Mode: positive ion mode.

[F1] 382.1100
84.045; 36 "C4H6NO+" | 112.040; 36 "C5H6NO2+" |
122.009; 72 | 144.066; 100 "C6H10NO3+" |
191.049; 90 "C6H11N2O3S+ loss of C7H13NO3S" | 222.026; 41 "C7H12NO3S2+ loss of C6H12N2O3" |
239.052; 48 "C7H15N2O3S2+ loss of C6H9NO3" | 293.063; 31 "C10H17N2O4S2+ loss of C3H7NO2" |
364.140; 23 | 365.127; 24
Interpretation: Likely formula C13H23N3O6S2 ([M+H]+, ion C13H24N3O6S2+). Likely class: Carboxylic acids and derivatives. tR 3.4 min.

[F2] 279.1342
87.044; 6 "C4H7O2+ loss of C10H12N2O2" | 124.076; 7 "C7H10NO+ loss of C7H9NO3" |
147.092; 7 "C9H11N2+ loss of C5H8O4" | 149.024; 8 "C8H5O3+ loss of C6H14N2O" |
233.133; 7 | 247.108; 21 "C13H15N2O3+ loss of CH4O" |
247.145; 8 | 261.124; 42 "C14H17N2O3+ loss of H2O" |
261.160; 11 | 279.135; 100 "precursor"
Interpretation: Ion formula C14H19N2O4+; adduct and structure open. tR 3.6 min.

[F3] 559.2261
84.045; 39 "C4H6NO+" | 122.060; 21 "C7H8NO+" |
144.066; 100 "C6H10NO3+" | 150.055; 46 "C8H8NO2+" |
182.082; 81 "C9H12NO3+" | 210.076; 35 "C10H12NO4+" |
227.103; 30 "C10H15N2O4+" | 255.098; 38 "C11H15N2O5+" |
269.113; 17 "C12H17N2O5+" | 499.205; 22 "C21H31N4O10+ loss of C2H4O2"
Interpretation: Likely formula C23H34N4O12 ([M+H]+, ion C23H35N4O12+). tR 3.5 min.

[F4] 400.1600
255.100; 38 | 273.113; 34 "C16H17O4+ loss of C2H9NO5" |
301.107; 40 "C17H17O5+ loss of CH9NO4" | 319.119; 53 "C17H19O6+ loss of CH7NO3" |
337.129; 39 "C17H21O7+ loss of CH5NO2" | 347.113; 51 "C18H19O7+ loss of 2 H2O + NH3" |
347.151; 27 | 365.125; 100 "C18H21O8+ loss of H2O + NH3" |
383.135; 60 "C18H23O9+ loss of NH3" | 400.157; 48 "precursor"
Interpretation: Likely formula C18H22O9 ([M+NH4]+, ion C18H26NO9+). tR 3.4 min.

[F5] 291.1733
84.081; 38 "C5H10N+" | 132.084; 100 "C6H14NS+ loss of C7H13NO3" |
291.173; 36 "precursor"
Interpretation: Likely formula C13H26N2O3S ([M+H]+, ion C13H27N2O3S+). Likely class: Carboxylic acids and derivatives. tR 3.6 min.

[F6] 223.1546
89.060; 100 "C4H9O2+ loss of C6H14O3" | 117.091; 83 "C6H13O2+ loss of C4H10O3" |
133.086; 29 "C6H13O3+ loss of C4H10O2"
Interpretation: Ion formula C10H23O5+; adduct and structure open. Likely class: Organooxygen compounds. tR 3.5 min.

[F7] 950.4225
126.055; 12 "C6H8NO2+" | 128.071; 45 "C6H10NO2+" |
138.055; 38 "C7H8NO2+" | 144.066; 19 "C6H10NO3+" |
168.066; 16 "C8H10NO3+" | 173.092; 100 "C7H13N2O3+" |
186.076; 13 "C8H12NO4+" | 239.103; 13 "C11H15N2O4+" |
276.156; 30 "C11H22N3O5+" | 316.151; 53 "C13H22N3O6+"
Interpretation: Likely formula C39H63N7O20 ([M+H]+, ion C39H64N7O20+). Likely class: Carboxylic acids and derivatives. tR 3.5 min.

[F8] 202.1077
96.045; 14 "C5H6NO+ loss of C4H10O3" | 100.039; 20 "C4H6NO2+ loss of C5H10O2" |
100.076; 12 "C5H10NO+ loss of C4H6O3" | 114.055; 15 "C5H8NO2+ loss of C4H8O2" |
128.071; 29 "C6H10NO2+ loss of C3H6O2" | 142.087; 100 "C7H12NO2+ loss of C2H4O2" |
156.066; 9 "C7H10NO3+ loss of C2H6O" | 160.097; 64 "C7H14NO3+ loss of C2H2O" |
170.081; 30 "C8H12NO3+ loss of CH4O" | 202.108; 10 "precursor"
Interpretation: Ion formula C9H16NO4+; adduct and structure open. tR 3.7 min.

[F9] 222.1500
99.044; 4 "C5H7O2+ loss of C8H13N" | 108.081; 14 "C7H10N+ loss of C6H10O2" |
122.097; 5 "C8H12N+ loss of C5H8O2" | 150.092; 19 "C9H12NO+ loss of C4H8O" |
176.144; 5 "C12H18N+ loss of CH2O2" | 179.107; 4 "C11H15O2+ loss of C2H5N" |
194.118; 8 "C11H16NO2+ loss of C2H4" | 194.154; 4 "C12H20NO+ loss of CO" |
204.139; 20 "C13H18NO+ loss of H2O" | 222.149; 100 "precursor"
Interpretation: Ion formula C13H20NO2+; adduct and structure open. tR 3.6 min.

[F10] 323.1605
273.123; 34 "C15H17N2O3+ loss of CH6O2" | 278.103; 9 "C14H16NO5+ loss of C2H7N" |
279.170; 10 | 291.098; 13 |
291.135; 20 "C15H19N2O4+ loss of CH4O" | 292.082; 10 |
305.113; 13 | 305.150; 37 "C16H21N2O4+ loss of H2O" |
306.098; 9 | 323.161; 100 "precursor"
Interpretation: Ion formula C16H23N2O5+; adduct and structure open. tR 3.6 min.

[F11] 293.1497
150.092; 2 "C9H12NO+ loss of C6H9NO3" | 229.137; 6 |
233.130; 3 | 247.146; 7 |
248.128; 3 "C14H18NO3+ loss of CH3NO" | 258.113; 4 "C15H16NO3+ loss of H2O + NH3" |
261.124; 10 "C14H17N2O3+ loss of CH4O" | 275.139; 52 "C15H19N2O3+ loss of H2O" |
276.123; 6 "C15H18NO4+ loss of NH3" | 293.150; 100 "precursor"
Interpretation: Ion formula C15H21N2O4+; adduct and structure open. tR 3.4 min.

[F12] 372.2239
89.060; 9 "C4H9O2+" | 99.044; 100 "C5H7O2+" |
101.060; 24 "C5H9O2+" | 117.055; 14 "C5H9O3+" |
133.086; 7 "C6H13O3+" | 161.081; 7 "C7H13O4+" |
319.119; 7 | 337.129; 12 |
355.141; 7 | 372.219; 20 "precursor"
Interpretation: Likely formula C15H30O9 ([M+NH4]+, ion C15H34NO9+). Likely class: Carboxylic acids and derivatives. tR 3.7 min.

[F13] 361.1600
96.045; 5 "C5H6NO+" | 98.060; 5 "C5H8NO+" |
104.071; 4 "C4H10NO2+" | 116.071; 9 "C5H10NO2+" |
126.055; 14 "C6H8NO2+" | 138.055; 100 "C7H8NO2+" |
144.066; 23 "C6H10NO3+" | 168.066; 17 "C8H10NO3+ loss of C7H15NO5" |
176.092; 13 "C7H14NO4+ loss of C8H11NO4" | 186.076; 8 "C8H12NO4+ loss of C7H13NO4"
Interpretation: Best ion formula, uncertain: C15H25N2O8+. tR 3.7 min.
Ranked candidates: 0.09 COC(=O)C(C)NC(=O)C(C)OC1C(O)C2COC(O2)C1NC(C)=O as [M+H]+ (in silico); 0.04 COC(=O)C(C)NC(=O)C(C)OC1C(O)C(CO)OC(O)C1NC(C)=O as [M+H-H2O]+ (in silico); 0.87 something else

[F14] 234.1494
123.079; 4 | 125.060; 1 "C7H9O2+ loss of C7H11N" |
172.112; 2 "C12H14N+ loss of C2H6O2" | 174.092; 3 "C11H12NO+ loss of C3H8O" |
174.128; 10 "C12H16N+ loss of C2H4O2" | 189.103; 3 |
198.161; 2 | 216.102; 2 |
216.139; 1 "C14H18NO+ loss of H2O" | 234.150; 100 "precursor"
Interpretation: Ion formula C14H20NO2+; adduct and structure open. tR 3.4 min.

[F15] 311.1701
89.060; 27 "C4H9O2+" | 117.055; 100 "C5H9O3+ loss of C8H18O5" |
133.086; 12 "C6H13O3+ loss of C7H14O5" | 161.081; 4 "C7H13O4+ loss of C6H14O4"
Interpretation: Ion formula C13H27O8+; adduct and structure open. Likely class: Carboxylic acids and derivatives. tR 3.8 min.

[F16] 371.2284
87.044; 4 "C4H7O2+" | 89.060; 100 "C4H9O2+" |
133.086; 56 "C6H13O3+" | 177.112; 12 "C8H17O4+ loss of C8H18O5"
Interpretation: Ion formula C16H35O9+; adduct and structure open. Likely class: Organooxygen compounds. tR 3.6 min.

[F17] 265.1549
98.060; 44 "C5H8NO+ loss of C9H13NO2" | 105.070; 100 "C8H9+ loss of C6H12N2O3" |
119.086; 7 "C9H11+ loss of C5H10N2O3" | 122.097; 55 "C8H12N+ loss of C6H9NO3" |
144.066; 31 "C6H10NO3+ loss of C8H11N" | 218.105; 6 |
229.135; 9 "C14H17N2O+ loss of 2 H2O" | 234.113; 34 "C13H16NO3+ loss of CH5N" |
247.145; 9 "C14H19N2O2+ loss of H2O" | 265.155; 53 "precursor"
Interpretation: Ion formula C14H21N2O3+; adduct and structure open. Likely class: Carboxylic acids and derivatives. tR 3.6 min.

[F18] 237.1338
87.044; 23 "C4H7O2+ loss of C6H14O4" | 89.060; 12 "C4H9O2+ loss of C6H12O4" |
99.044; 100 "C5H7O2+ loss of C5H14O4" | 117.055; 7 "C5H9O3+ loss of C5H12O3" |
131.070; 6 "C6H11O3+ loss of C4H10O3" | 205.108; 6 "C9H17O5+ loss of CH4O"
Interpretation: Ion formula C10H21O6+; adduct and structure open. Likely class: Carboxylic acids and derivatives. tR 3.4 min.

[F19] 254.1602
87.044; 20 "C4H7O2+ loss of C6H17NO4" | 89.060; 12 "C4H9O2+ loss of C6H15NO4" |
99.044; 100 "C5H7O2+ loss of C5H17NO4" | 117.055; 7 "C5H9O3+ loss of C5H15NO3" |
131.070; 10 "C6H11O3+ loss of C4H13NO3" | 133.086; 6 "C6H13O3+ loss of C4H11NO3" |
205.107; 22 "C9H17O5+ loss of CH7NO" | 237.134; 20 "C10H21O6+ loss of NH3"
Interpretation: Ion formula C10H24NO6+; adduct and structure open. tR 3.4 min.

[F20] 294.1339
138.128; 6 "C9H16N+ loss of C6H4O5" | 216.102; 5 "C13H14NO2+ loss of C2H6O3" |
230.118; 21 "C14H16NO2+ loss of CH2O2 + H2O" | 248.128; 14 "C14H18NO3+ loss of CH2O2" |
258.112; 4 "C15H16NO3+ loss of 2 H2O" | 262.104; 5 |
276.123; 100 "C15H18NO4+ loss of H2O" | 294.134; 84 "precursor"
Interpretation: Likely formula C15H19NO5 ([M+H]+, ion C15H20NO5+). tR 3.5 min.

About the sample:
Source given for the study: environmental samples
Acquired on: Q Exactive
Study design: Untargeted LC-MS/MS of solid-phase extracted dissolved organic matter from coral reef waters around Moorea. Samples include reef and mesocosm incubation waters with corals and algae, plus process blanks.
Setting: coral reef, Moorea
Extract: solid-phase extraction (PPL)
Material: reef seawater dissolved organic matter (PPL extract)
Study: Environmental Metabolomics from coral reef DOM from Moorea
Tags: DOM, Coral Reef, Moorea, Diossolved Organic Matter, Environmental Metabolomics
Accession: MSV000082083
